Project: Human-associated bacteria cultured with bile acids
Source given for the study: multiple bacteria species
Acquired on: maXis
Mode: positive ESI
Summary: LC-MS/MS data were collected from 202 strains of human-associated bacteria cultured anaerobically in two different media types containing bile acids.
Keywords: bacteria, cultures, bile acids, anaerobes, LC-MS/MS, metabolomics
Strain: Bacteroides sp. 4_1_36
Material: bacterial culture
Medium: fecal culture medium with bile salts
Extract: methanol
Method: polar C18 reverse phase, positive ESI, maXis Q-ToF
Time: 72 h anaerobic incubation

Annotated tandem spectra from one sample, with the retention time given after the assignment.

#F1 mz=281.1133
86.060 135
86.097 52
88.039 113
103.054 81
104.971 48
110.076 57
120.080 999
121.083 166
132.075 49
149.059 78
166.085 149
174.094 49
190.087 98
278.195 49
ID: Ion C13H17N2O5+, likely [M+H]+ of C13H16N2O5; structure open. Class: Carboxylic acids and derivatives. Eluted at 2.1 min.
Structure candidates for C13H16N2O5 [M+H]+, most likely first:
Asp-Phe, NC(CC(=O)O)C(=O)NC(Cc1ccccc1)C(=O)O 30%
H-phe-asp-oh, NC(Cc1ccccc1)C(=O)NC(CC(=O)O)C(=O)O 14%
beta-aspartyl-phenylalanine, NC(CC(=O)NC(Cc1ccccc1)C(=O)O)C(=O)O 7%
O=C(O)NCCC(=O)NC(Cc1ccccc1)C(=O)O (in silico) 3%
something else 46%
Annotated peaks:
86.060 C4H8NO+
86.097 C5H12N+
88.039 C3H6NO2+
103.054 C8H7+
120.080 C8H10N+
149.059 C9H9O2+
190.087 C11H12NO2+ (C2H5NO3 lost)

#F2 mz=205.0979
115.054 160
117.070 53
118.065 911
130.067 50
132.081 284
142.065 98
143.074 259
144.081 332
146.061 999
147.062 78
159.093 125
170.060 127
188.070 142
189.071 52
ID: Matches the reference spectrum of Tryptophan. Formula C11H12N2O2, ion [M+H]+, structure c1[nH]c2ccccc2c1CC(N)C(=O)O. Belongs to Indoles and derivatives. Eluted at 1.9 min.
Annotated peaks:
115.054 C9H7+ (C2H6N2O2 lost)
117.070 C9H9+ (C2H4N2O2 lost)
118.065 C8H8N+ (C3H5NO2 lost)
132.081 C9H10N+ (C2H3NO2 lost)
142.065 C10H8N+ (CH5NO2 lost)
144.081 C10H10N+ (CH3NO2 lost)
146.061 C9H8NO+ (C2H5NO lost)
170.060 C11H8NO+ (H2O + NH3 lost)
188.070 C11H10NO2+ (NH3 lost)

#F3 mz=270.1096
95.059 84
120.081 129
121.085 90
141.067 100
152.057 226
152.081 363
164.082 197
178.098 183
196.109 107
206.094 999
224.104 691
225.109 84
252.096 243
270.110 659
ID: Ion formula C11H16N3O5+; adduct and structure open. Class: Carboxylic acids and derivatives. Eluted at 1.0 min.
Annotated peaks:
120.081 C8H10N+
141.067 C6H9N2O2+
152.081 C7H10N3O+
164.082 C8H10N3O+
178.098 C9H12N3O+ (C2H4O4 lost)
196.109 C9H14N3O2+ (C2H2O3 lost)
206.094 C10H12N3O2+ (CH2O2 + H2O lost)
224.104 C10H14N3O3+ (CH2O2 lost)
270.110 precursor

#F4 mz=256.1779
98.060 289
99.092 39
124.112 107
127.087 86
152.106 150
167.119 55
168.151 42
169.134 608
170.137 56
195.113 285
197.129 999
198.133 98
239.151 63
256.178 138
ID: Ion C11H22N5O2+, likely [M+H]+ of C11H21N5O2; structure open. Class: Carboxylic acids and derivatives. Eluted at 1.0 min.
Structure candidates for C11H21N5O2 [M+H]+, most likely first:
CC(C)C1NC(=O)C(CCCNC(=N)N)NC1=O (in silico) 17%
something else 83%
Annotated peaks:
98.060 C5H8NO+
124.112 C8H14N+
127.087 C6H11N2O+
152.106 C9H14NO+
167.119 C9H15N2O+ (C2H7N3O lost)
168.151 C9H18N3+ (C2H4N2O2 lost)
169.134 C9H17N2O+ (C2H5N3O lost)
195.113 C10H15N2O2+ (CH7N3 lost)
197.129 C10H17N2O2+ (CH5N3 lost)
239.151 C11H19N4O2+ (NH3 lost)
256.178 precursor

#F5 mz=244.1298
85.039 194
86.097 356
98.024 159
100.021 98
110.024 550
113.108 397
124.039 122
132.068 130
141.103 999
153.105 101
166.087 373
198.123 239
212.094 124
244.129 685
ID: Ion formula C10H18N3O4+; adduct and structure open. Class: Carboxylic acids and derivatives. Eluted at 1.1 min.
Annotated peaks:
85.039 C3H5N2O+
86.097 C5H12N+
98.024 C4H4NO2+
110.024 C5H4NO2+
113.108 C6H13N2+
124.039 C6H6NO2+
132.068 C8H8N2+•
141.103 C7H13N2O+
166.087 C9H12NO2+ (CH6N2O2 lost)
198.123 C9H16N3O2+ (CH2O2 lost)
244.129 precursor

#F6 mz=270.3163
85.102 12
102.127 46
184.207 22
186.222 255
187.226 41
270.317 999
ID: Ion formula C18H40N+; adduct and structure open. Class: Organonitrogen compounds. Eluted at 5.4 min.
Annotated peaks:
85.102 C6H13+
102.127 C6H16N+
184.207 C12H26N+ (C6H14 lost)
186.222 C12H28N+ (C6H12 lost)
270.317 precursor

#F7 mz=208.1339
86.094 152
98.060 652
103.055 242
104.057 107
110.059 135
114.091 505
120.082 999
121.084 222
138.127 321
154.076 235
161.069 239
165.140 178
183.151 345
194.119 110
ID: Ion formula C12H18NO2+; adduct and structure open. Eluted at 2.7 min.
Annotated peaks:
98.060 C5H8NO+
103.055 C8H7+
110.059 C6H8NO+ (C6H10O lost)
114.091 C6H12NO+ (C6H6O lost)
120.082 C8H10N+ (C4H8O2 lost)
194.119 C11H16NO2+ (CH2 lost)

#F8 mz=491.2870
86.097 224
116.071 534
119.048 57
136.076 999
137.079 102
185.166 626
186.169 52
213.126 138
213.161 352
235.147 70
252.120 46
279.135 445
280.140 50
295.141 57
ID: Ion C25H39N4O6+, likely [M+H]+ of C25H38N4O6; structure open. Class: Polypeptides. Eluted at 2.5 min.
Structure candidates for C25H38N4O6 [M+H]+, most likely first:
CC(C)CC(N)C(=O)NC(C(=O)NC(Cc1ccc(O)cc1)C(=O)N1CCCC1C(=O)O)C(C)C (in silico) 8%
CCC(C)C(N)C(=O)NC(C(=O)NC(Cc1ccc(O)cc1)C(=O)N1CCCC1C(=O)O)C(C)C (in silico) 3%
something else 89%
Annotated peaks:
86.097 C5H12N+
116.071 C5H10NO2+
136.076 C8H10NO+
185.166 C10H21N2O+
213.126 C13H15N3+•
213.161 C11H21N2O2+
252.120 C8H18N3O6+
279.135 C14H19N2O4+
295.141 C13H19N4O4+

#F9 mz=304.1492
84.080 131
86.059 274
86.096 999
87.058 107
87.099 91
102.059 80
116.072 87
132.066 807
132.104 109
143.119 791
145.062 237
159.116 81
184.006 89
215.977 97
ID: Ion C12H22N3O6+, likely [M+H]+ of C12H21N3O6; structure open. Eluted at 1.8 min.
Annotated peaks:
86.059 C4H8NO+
86.096 C5H12N+
132.066 C5H10NO3+
143.119 C7H15N2O+
145.062 C5H9N2O3+

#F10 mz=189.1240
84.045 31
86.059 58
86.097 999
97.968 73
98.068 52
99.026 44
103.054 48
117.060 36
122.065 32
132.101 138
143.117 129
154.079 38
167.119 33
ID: Ion formula C8H17N2O3+; adduct and structure open. Class: Carboxylic acids and derivatives. Possibly formed in the source. Eluted at 1.1 min.
Annotated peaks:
86.097 C5H12N+
132.101 C6H14NO2+ (C2H3NO lost)
143.117 C7H15N2O+ (CH2O2 lost)

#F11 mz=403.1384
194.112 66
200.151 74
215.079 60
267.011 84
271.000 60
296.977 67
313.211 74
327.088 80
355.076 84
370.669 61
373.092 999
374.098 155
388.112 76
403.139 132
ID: Ion C21H23O8+, likely [M+H]+ of C21H22O8; structure open. Class: Flavonoids. Eluted at 5.0 min.
Structure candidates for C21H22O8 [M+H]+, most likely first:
COc1ccc(OC)c(-c2cc(=O)c3c(OC)c(OC)c(OC)c(OC)c3o2)c1 7%
Hexamethylquercetagetin, COc1ccc(-c2oc3cc(OC)c(OC)c(OC)c3c(=O)c2OC)cc1OC 5%
Nobiletin, COc1ccc(-c2cc(=O)c3c(OC)c(OC)c(OC)c(OC)c3o2)cc1OC 3%
something else 85%
Annotated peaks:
327.088 C18H15O6+ (C3H8O2 lost)
373.092 C19H17O8+ (C2H6 lost)
403.139 precursor

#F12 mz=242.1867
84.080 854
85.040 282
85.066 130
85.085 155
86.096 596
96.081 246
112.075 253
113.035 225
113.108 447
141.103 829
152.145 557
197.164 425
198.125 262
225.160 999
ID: Ion formula C12H24N3O2+; adduct and structure open. Eluted at 1.3 min.
Annotated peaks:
84.080 C5H10N+
85.040 C3H5N2O+
86.096 C5H12N+
96.081 C6H10N+
112.075 C6H10NO+
113.035 C4H5N2O2+
113.108 C6H13N2+
141.103 C7H13N2O+
197.164 C11H21N2O+ (CH3NO lost)
198.125 C9H16N3O2+ (C3H8 lost)
225.160 C12H21N2O2+ (NH3 lost)

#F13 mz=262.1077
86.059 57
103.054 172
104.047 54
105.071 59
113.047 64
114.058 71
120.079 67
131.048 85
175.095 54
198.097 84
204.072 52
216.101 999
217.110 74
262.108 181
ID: Ion C14H16NO4+, likely [M+H]+ of C14H15NO4; structure open. Eluted at 2.8 min.
Structure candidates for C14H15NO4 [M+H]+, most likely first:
2-(2,6-dioxopiperidin-1-yl)-3-phenylpropanoic acid, O=C(O)C(Cc1ccccc1)N1C(=O)CCCC1=O 9%
2-[(2,5-dioxocyclopentyl)amino]-3-phenylpropanoic acid, O=C(O)C(Cc1ccccc1)NC1C(=O)CCC1=O 6%
CC1CC(=O)N(C(Cc2ccccc2)C(=O)O)C1=O 6%
something else 79%
Annotated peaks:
86.059 C4H8NO+
103.054 C8H7+
105.071 C8H9+
216.101 C13H14NO2+ (CH2O2 lost)
262.108 precursor

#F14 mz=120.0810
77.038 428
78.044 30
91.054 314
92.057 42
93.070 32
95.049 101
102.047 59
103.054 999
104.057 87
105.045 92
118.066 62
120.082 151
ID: Ion formula C8H10N+; adduct and structure open. Possibly formed in the source. Eluted at 1.0 min.
Annotated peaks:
77.038 C6H5+ (C2H5N lost)
91.054 C7H7+ (CH3N lost)
103.054 C8H7+ (NH3 lost)
120.082 precursor

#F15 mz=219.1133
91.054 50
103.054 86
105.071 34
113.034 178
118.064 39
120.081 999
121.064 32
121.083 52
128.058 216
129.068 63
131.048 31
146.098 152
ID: Ion C12H15N2O2+, likely [M+H]+ of C12H14N2O2; structure open. Class: Carboxylic acids and derivatives. Eluted at 2.5 min.
Structure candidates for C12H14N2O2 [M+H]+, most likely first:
Cyclo(L-Phe-Ala), CC1NC(=O)C(Cc2ccccc2)NC1=O 45%
something else 55%
Annotated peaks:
91.054 C7H7+
103.054 C8H7+
113.034 C4H5N2O2+
120.081 C8H10N+ (C4H5NO2 lost)
146.098 C10H12N+ (C2H3NO2 lost)

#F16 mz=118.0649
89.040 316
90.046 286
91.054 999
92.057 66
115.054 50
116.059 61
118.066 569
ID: Ion formula C8H8N+; adduct and structure open. Eluted at 2.0 min.
Annotated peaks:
90.046 C7H6+•
91.054 C7H7+ (HCN lost)

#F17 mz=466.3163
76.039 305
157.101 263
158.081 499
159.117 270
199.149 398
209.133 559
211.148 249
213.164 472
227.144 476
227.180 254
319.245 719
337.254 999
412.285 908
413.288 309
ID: C26H43NO6, seen as [M+H]+. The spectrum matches glycocholic acid, CC(CCC(=O)NCC(=O)O)C1CCC2C3C(O)CC4CC(O)CCC4(C)C3CC(O)C12C (MSI level 2). Class: Lipids and lipid-like molecules / Steroids and steroid derivatives. Eluted at 4.3 min.
Annotated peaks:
157.101 C12H13+
158.081 C7H12NO3+
159.117 C12H15+
199.149 C15H19+
209.133 C16H17+
211.148 C16H19+
213.164 C16H21+
227.144 C16H19O+
227.180 C17H23+
337.254 C24H33O+
412.285 C26H38NO3+ (3 H2O lost)

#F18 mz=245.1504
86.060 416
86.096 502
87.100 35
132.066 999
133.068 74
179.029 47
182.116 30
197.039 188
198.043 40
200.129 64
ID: Ion C11H21N2O4+, likely [M+H]+ of C11H20N2O4; structure open. Class: Carboxylic acids and derivatives. Eluted at 0.9 min.
Structure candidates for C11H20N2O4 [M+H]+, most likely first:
CC(C)CC(N)C(=O)N1CC(O)CC1C(=O)O 33%
isoleucyl-hydroxyproline, CCC(C)C(N)C(=O)N1CC(O)CC1C(=O)O 10%
something else 57%
Annotated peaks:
86.060 C4H8NO+
86.096 C5H12N+
132.066 C5H10NO3+
200.129 C10H18NO3+ (CH3NO lost)

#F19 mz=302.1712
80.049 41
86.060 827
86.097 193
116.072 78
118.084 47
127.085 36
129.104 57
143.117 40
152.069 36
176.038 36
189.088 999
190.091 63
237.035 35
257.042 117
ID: Ion C13H24N3O5+, likely [M+H]+ of C13H23N3O5; structure open. Class: Carboxylic acids and derivatives. Eluted at 1.0 min.
Structure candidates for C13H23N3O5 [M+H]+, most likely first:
CC(C)CC(N)C(=O)N1CC(O)CC1C(=O)NCC(=O)O (in silico) 9%
CCC(C)C(N)C(=O)N1CC(O)CC1C(=O)NCC(=O)O (in silico) 6%
something else 85%
Annotated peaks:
80.049 C5H6N+
86.060 C4H8NO+
86.097 C5H12N+
189.088 C7H13N2O4+

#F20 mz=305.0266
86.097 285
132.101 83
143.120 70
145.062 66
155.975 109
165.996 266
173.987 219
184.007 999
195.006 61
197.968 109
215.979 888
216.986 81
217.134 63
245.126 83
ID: Ion C10H13N2O5S2+, likely [M+H]+ of C10H12N2O5S2; structure open. Class: Carboxylic acids and derivatives. Eluted at 1.9 min.
Structure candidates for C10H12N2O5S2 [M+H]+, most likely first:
NC(CSCCC(=O)c1nc(C(=O)O)cs1)C(=O)O (in silico) 22%
something else 78%
Annotated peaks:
145.062 C5H9N2O3+
165.996 C7H4NO2S+
184.007 C7H6NO3S+
195.006 C8H7N2S2+
197.968 C7H4NO2S2+
215.979 C7H6NO3S2+ (C3H7NO2 lost)

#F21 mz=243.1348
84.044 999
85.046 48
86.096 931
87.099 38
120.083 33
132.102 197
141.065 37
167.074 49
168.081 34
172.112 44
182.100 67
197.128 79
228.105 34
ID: Ion formula C11H19N2O4+; adduct and structure open. Class: Carboxylic acids and derivatives. Eluted at 2.5 min.
Annotated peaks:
84.044 C4H6NO+
86.096 C5H12N+
132.102 C6H14NO2+
197.128 C10H17N2O2+ (CH2O2 lost)

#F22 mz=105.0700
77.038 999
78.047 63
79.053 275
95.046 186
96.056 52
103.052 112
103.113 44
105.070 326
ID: Ion formula C8H9+; adduct and structure open. Eluted at 1.4 min.
Annotated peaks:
77.038 C6H5+ (C2H4 lost)
79.053 C6H7+ (C2H2 lost)
105.070 precursor

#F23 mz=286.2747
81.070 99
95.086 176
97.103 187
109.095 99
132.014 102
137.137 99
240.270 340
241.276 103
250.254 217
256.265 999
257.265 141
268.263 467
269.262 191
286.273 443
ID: Ion formula C17H36NO2+; adduct and structure open. Eluted at 5.3 min.
Annotated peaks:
81.070 C6H9+
95.086 C7H11+
240.270 C16H34N+ (CH2O2 lost)
250.254 C17H32N+ (2 H2O lost)
256.265 C16H34NO+ (CH2O lost)
268.263 C17H34NO+ (H2O lost)
286.273 precursor

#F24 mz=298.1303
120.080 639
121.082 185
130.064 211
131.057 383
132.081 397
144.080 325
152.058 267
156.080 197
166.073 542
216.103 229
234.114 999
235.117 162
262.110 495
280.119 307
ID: Ion C14H20NO6+, likely [M+H]+ of C14H19NO6; structure open. Class: Carboxylic acids and derivatives. Eluted at 1.2 min.
Structure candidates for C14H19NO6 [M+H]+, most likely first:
O=C(O)C(Cc1ccccc1)NCC1(O)OCC(O)C1O 28%
O=CC(NC(Cc1ccccc1)C(=O)O)C(O)C(O)CO (in silico) 5%
O=C(O)C(Cc1ccccc1)N=CC(O)C(O)C(O)CO (in silico) 3%
something else 64%
Annotated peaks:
120.080 C8H10N+
132.081 C9H10N+
144.080 C10H10N+
156.080 C11H10N+
216.103 C13H14NO2+ (CH6O4 lost)
234.114 C13H16NO3+ (CH2O2 + H2O lost)
280.119 C14H18NO5+ (H2O lost)

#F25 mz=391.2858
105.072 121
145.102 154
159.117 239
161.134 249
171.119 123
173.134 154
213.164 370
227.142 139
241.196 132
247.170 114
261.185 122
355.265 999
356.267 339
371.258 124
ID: [M+H-H2O]+ of C24H40O5: cholic acid, CC(CCC(=O)O)C1CCC2C3C(O)CC4CC(O)CCC4(C)C3CC(O)C12C, or an isomer much like it. Class: Steroids and steroid derivatives. Eluted at 4.8 min.
Structure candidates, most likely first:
3alpha,12alpha-Dihydroxy-5beta-chol-8-en-24-oic Acid, CC(CCC(=O)O)C1CCC2C3=C(CC(O)C21C)C1(C)CCC(O)CC1CC3 as [M+H]+ 16%
cholic acid, CC(CCC(=O)O)C1CCC2C3C(O)CC4CC(O)CCC4(C)C3CC(O)C12C as [M+H-H2O]+ 10%
avicholic acid, CC(CCC(=O)O)C1C(O)CC2C3C(O)CC4CC(O)CCC4(C)C3CCC21C as [M+H-H2O]+ 3%
something else 71%
Annotated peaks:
145.102 C11H13+
159.117 C12H15+
173.134 C13H17+
213.164 C16H21+
241.196 C18H25+
247.170 C16H23O2+
261.185 C17H25O2+
355.265 C24H35O2+ (2 H2O lost)

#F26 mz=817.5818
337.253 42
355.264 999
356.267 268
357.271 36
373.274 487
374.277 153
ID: Best ion formula, uncertain: C48H81O10+. Eluted at 4.9 min.
Structure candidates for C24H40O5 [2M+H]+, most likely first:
cholic acid, CC(CCC(=O)O)C1CCC2C3C(O)CC4CC(O)CCC4(C)C3CC(O)C12C 30%
something else 70%
Annotated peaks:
337.253 C24H33O+
355.264 C24H35O2+
373.274 C24H37O3+

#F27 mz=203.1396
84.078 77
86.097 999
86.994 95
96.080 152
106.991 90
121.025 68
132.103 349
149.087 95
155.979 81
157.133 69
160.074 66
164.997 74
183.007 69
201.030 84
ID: Ion C9H19N2O3+, likely [M+H]+ of C9H18N2O3; structure open. Class: Carboxylic acids and derivatives. Eluted at 1.2 min.
Structure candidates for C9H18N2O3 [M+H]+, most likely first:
Ala-Leu, CC(C)CC(NC(=O)C(C)N)C(=O)O 26%
Ala-Ile, CCC(C)C(NC(=O)C(C)N)C(=O)O 24%
Leu-ala, CC(C)CC(N)C(=O)NC(C)C(=O)O 4%
something else 46%
Annotated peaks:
86.097 C5H12N+
96.080 C6H10N+
132.103 C6H14NO2+ (C3H5NO lost)
157.133 C8H17N2O+ (CH2O2 lost)

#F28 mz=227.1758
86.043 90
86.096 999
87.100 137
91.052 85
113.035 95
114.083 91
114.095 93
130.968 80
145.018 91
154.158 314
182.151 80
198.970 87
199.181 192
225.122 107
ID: Ion formula C12H23N2O2+; adduct and structure open. Class: Carboxylic acids and derivatives. Eluted at 3.2 min.
Structure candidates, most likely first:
Leucylleucine, CC(C)CC(N)C(=O)NC(CC(C)C)C(=O)O as [M+H-H2O]+ 26%
Cyclo-(Leu-Ile), CCC(C)C1N=C(O)C(CC(C)C)N=C1O as [M+H]+ 5%
Cyclo(L-leucyl-leucyl), CC(C)CC1NC(=O)C(CC(C)C)NC1=O as [M+H]+ 5%
something else 64%
Annotated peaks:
86.096 C5H12N+
113.035 C4H5N2O2+
199.181 C11H23N2O+ (CO lost)
